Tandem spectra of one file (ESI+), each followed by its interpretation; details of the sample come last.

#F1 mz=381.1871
strong (>30%): 230.1412 [C14H18N2O+•] 297.1455 [C14H21N2O5+ (loss of CH8O4)] 345.1664 [C15H25N2O7+ (loss of 2 H2O)] 363.1727 381.1875 [C15H29N2O9+ (precursor)]
medium (5-30%): 86.0960 [C5H12N+] 127.0394 [C6H7O3+] 133.9294 140.0696 [C7H10NO2+] 164.0683 164.1071 [C10H14NO+] 168.0626 182.0684 [C8H10N2O3+•] 212.1285 [C11H18NO3+ (loss of C4H11NO6)] 217.1227 [C14H17O2+ (loss of CH12N2O7)] 219.1308 295.1306 298.1556 327.1561 [C15H23N2O6+ (loss of 3 H2O)] 347.1248 361.1524 365.1414
Interpretation: Ion C15H29N2O9+, likely [M+H]+ of C15H28N2O9; structure open. Class: Carboxylic acids and derivatives. Observed at 0.6 min.

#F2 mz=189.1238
strong (>30%): 86.0971 [C5H12N+ (loss of C3H5NO3)] 132.1016 [C6H14NO2+ (loss of C2H3NO)] 143.1179 [C7H15N2O+ (loss of CH2O2)] 189.1212 [C8H17N2O3+ (precursor)]
medium (5-30%): 133.1049 144.1223
weak (<5%): 75.0537 97.9951 98.0985 109.1039 118.0843 121.9476 130.0844 141.9622 153.0889 162.0077 163.9372 167.0546 170.0304 171.1121 [C8H15N2O2+ (loss of H2O)] 172.0922 177.0418
Interpretation: Putatively Gly-Leu (C8H16N2O3, [M+H]+): OC(=O)C(CC(C)C)NC(=O)CN Regioisomers cannot be ruled out by MS2. (Organic acids and derivatives > Carboxylic acids and derivatives). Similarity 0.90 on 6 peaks. Observed at 1.4 min.

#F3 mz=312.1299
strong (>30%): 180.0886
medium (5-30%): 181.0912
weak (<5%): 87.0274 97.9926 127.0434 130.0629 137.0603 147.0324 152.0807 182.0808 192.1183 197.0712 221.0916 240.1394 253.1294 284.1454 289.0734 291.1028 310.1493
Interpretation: Ion C12H18N5O5+, likely [M+H]+ of C12H17N5O5; structure open. Class: Purine nucleosides. Observed at 2.0 min.
Chance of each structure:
  N2,N2-Dimethylguanosine, CN(C)c1nc2c(ncn2C2OC(CO)C(O)C2O)c(=O)[nH]1 as [M+H]+: 0.26
  Cn1c(N)nc2c(c1=O)n(C)c[n+]2C1OC(CO)C(O)C1O as [M]+: 0.04
  other: 0.70

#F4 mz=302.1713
strong (>30%): 132.0652 [C5H10NO3+ (loss of C8H14N2O2)] 143.1184 [C7H15N2O+ (loss of C6H9NO4)]
medium (5-30%): 86.0595 [C4H8NO+] 86.0984 133.0671 171.1137 172.1203 187.1090
weak (<5%): 89.0600 90.0576 106.0412 124.1112 134.0753 141.8487 144.1142 156.0811 171.0742 213.0929 261.1470 283.1798 285.1352 292.9360
Interpretation: Ion C13H24N3O5+, likely [M+H]+ of C13H23N3O5; structure open. Class: Carboxylic acids and derivatives. Observed at 2.1 min.
Chance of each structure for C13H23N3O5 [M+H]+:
  CC(C)CC(NC(=O)CN)C(=O)N1CC(O)CC1C(=O)O: 0.27
  CCC(C)C(NC(=O)CN)C(=O)N1CC(O)CC1C(=O)O (in silico): 0.06
  other: 0.67

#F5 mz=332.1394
strong (>30%): 245.1042 [C14H15NO3+•] 332.1416 [C17H19FN3O3+ (precursor)]
medium (5-30%): 86.0952 [C5H12N+] 145.0679 175.1181 176.0803 [C9H10N3O+ (loss of C8H9FO2)] 191.0645 202.0315 203.0783 204.0710 205.0776 [C11H10FN2O+ (loss of C6H9NO2)] 224.0394 231.0570 [C12H8FN2O2+ (loss of C5H11NO)] 236.0933 [C15H12N2O+•] 238.1049 249.1129 [C17H15NO+•] 268.1468 271.0367 288.1504 [C16H19FN3O+ (loss of CO2)] 314.1279 [C17H17FN3O2+ (loss of H2O)]
weak (<5%): 167.1138 277.0936
Interpretation: Ion C17H19FN3O3+, likely [M+H]+ of C17H18FN3O3; structure open. Class: Quinolines and derivatives. Observed at 2.7 min.

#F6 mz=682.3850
strong (>30%): 89.0599 [C4H9O2+] 133.0857 [C6H13O3+] 503.3042 [C22H47O12+ (loss of C6H13NO5)] 525.2888 682.3851 [C28H60NO17+ (precursor)]
medium (5-30%): 131.0728 175.0945 177.1155 [C11H15NO+•] 231.0568 354.1242 504.3053 663.2762
weak (<5%): 178.1143 293.0874 [C11H17O9+] 351.1586 [C22H23O4+] 372.2306 [C26H30NO+] 405.0159 454.8804 486.1909 503.2164 569.3150 [C26H49O13+ (loss of C2H11NO4)] 680.3074
Interpretation: The ion is C28H60NO17+. Class: Organooxygen compounds. Observed at 2.8 min.

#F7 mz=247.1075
strong (>30%): 146.0606 [C9H8NO+ (loss of C4H7NO2)] 159.0918 [C10H11N2+ tryptophan immonium] 188.0711 [C11H10NO2+ from *C(Cc1c[nH]c2ccccc12)C(=O)O] 201.1014 [C12H13N2O+ (loss of CH2O2)]
medium (5-30%): 118.0651 [C8H8N+ from *c1c[nH]c2ccccc12] 120.0812 130.0660 131.0669 132.0789 142.0639 [C10H8N+ (loss of C3H7NO3)] 143.0734 144.0814 [C10H10N+ (loss of C3H5NO3)] 147.0631 158.0805 [C7H12NO3+ (loss of C6H3N)] 160.0956 170.0627 187.0877 202.1056 205.0951 211.0847 229.0933 247.1089 [C13H15N2O3+ (precursor)]
Interpretation: [M+H]+ of N-Acetyltryptophan (C13H14N2O3); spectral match. CC(=O)NC(Cc1c[nH]c2ccccc12)C(=O)O. Belongs to Organic acids and derivatives / Carboxylic acids and derivatives. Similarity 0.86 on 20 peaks. Observed at 3.1 min.

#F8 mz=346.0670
strong (>30%): 130.0500 [C5H8NO3+] 217.0239 [C11H6FN2S+ (loss of C5H7NO3)]
medium (5-30%): 88.0396 [C3H6NO2+] 218.0286 346.0657 [C16H13FN3O3S+ (precursor)]
weak (<5%): 84.0443 [C4H6NO+] 131.0529 167.0263 219.0220
Interpretation: Level 4: C16H13FN3O3S+. Observed at 3.1 min.

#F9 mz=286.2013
strong (>30%): 85.0287 [C4H5O2+] 286.2013 [C15H28NO4+ (precursor)]
medium (5-30%): 227.1267 [C12H19O4+ (loss of C3H9N)]
weak (<5%): 83.0862 86.0320 97.1008 [C7H13+ (loss of C8H15NO4)] 121.0116 123.0081 125.0942 126.0962 137.0110 138.0920 144.1012 [C7H14NO2+ (loss of C8H14O2)] 165.1687 183.0936 204.0687 205.0627 207.1079 228.1318 235.0620 247.9111 265.1263
Interpretation: Lipid: CAR 8:1 (C15H27NO4, [M+H]+). Observed at 3.5 min.

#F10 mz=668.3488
strong (>30%): 193.0500 [C10H9O4+] 237.0751 [C12H13O5+] 668.3489 [C30H54NO15+ (precursor)]
medium (5-30%): 89.0602 [C4H9O2+] 133.0861 [C6H13O3+] 149.0241 177.1135 194.0510 238.0829 651.3299 652.3254 [C30H52O15+•]
weak (<5%): 150.0301 193.0975 221.1401 265.1712 281.1009 283.1706 369.1551 461.2733 [C23H41O9+] 523.3190 605.9918 637.3817
Interpretation: Ion C30H54NO15+, likely [M+NH4]+ of C30H50O15; structure open. Class: Benzene and substituted derivatives. Observed at 3.8 min.

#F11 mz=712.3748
strong (>30%): 193.0492 [C10H9O4+] 237.0776 [C15H11NO2+•] 712.3737 [C32H58NO16+ (precursor)]
medium (5-30%): 87.0432 [C4H7O2+] 89.0602 [C4H9O2+] 133.0862 [C6H13O3+] 149.0246 150.0255 177.1132 194.0530 221.1367 [C10H21O5+] 238.0797 281.1060 283.1521 [C15H23O5+] 507.2897 622.0312 695.3435 [C32H55O16+ (loss of NH3)]
weak (<5%): 194.0345 331.1783 411.2791 696.3675 700.9487
Interpretation: The ion is C32H58NO16+. Class: Benzene and substituted derivatives. Observed at 3.8 min.

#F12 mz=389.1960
strong (>30%): 161.0950 [C11H13O+] 185.0966 [C13H13O+] 335.1633 [C22H23O3+ (loss of 3 H2O)] 353.1767 371.1837 [C22H27O5+ (loss of H2O)] 387.2403
medium (5-30%): 121.0669 135.0856 147.1224 159.0758 175.1115 [C12H15O+] 187.1072 195.1204 211.1103 [C15H15O+ (loss of C7H14O5)] 239.1469 [C10H23O6+ (loss of C12H6)] 253.1565 [C18H21O+ (loss of C4H8O5)] 279.1747 [C20H23O+ (loss of C2H6O5)] 289.1631 [C14H25O6+ (loss of C8H4)] 291.1708 307.1653 372.1811 387.1782
Interpretation: Ion C22H29O6+, likely [M+H]+ of C22H28O6; structure open. Class: Steroids and steroid derivatives. Observed at 3.9 min.
Chance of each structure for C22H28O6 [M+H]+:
  CC1CC2C(C(O)CC3(C)C2CCC3(O)C(=O)C(=O)O)C2(C)C=CC(=O)C=C12 (in silico): 0.16
  other: 0.84

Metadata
Sample origin: Homo sapiens
MS platform: maXis
Study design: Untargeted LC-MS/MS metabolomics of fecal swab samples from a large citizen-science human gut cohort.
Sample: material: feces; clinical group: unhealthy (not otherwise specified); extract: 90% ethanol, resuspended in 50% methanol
Study: AmericanGut3K dataset
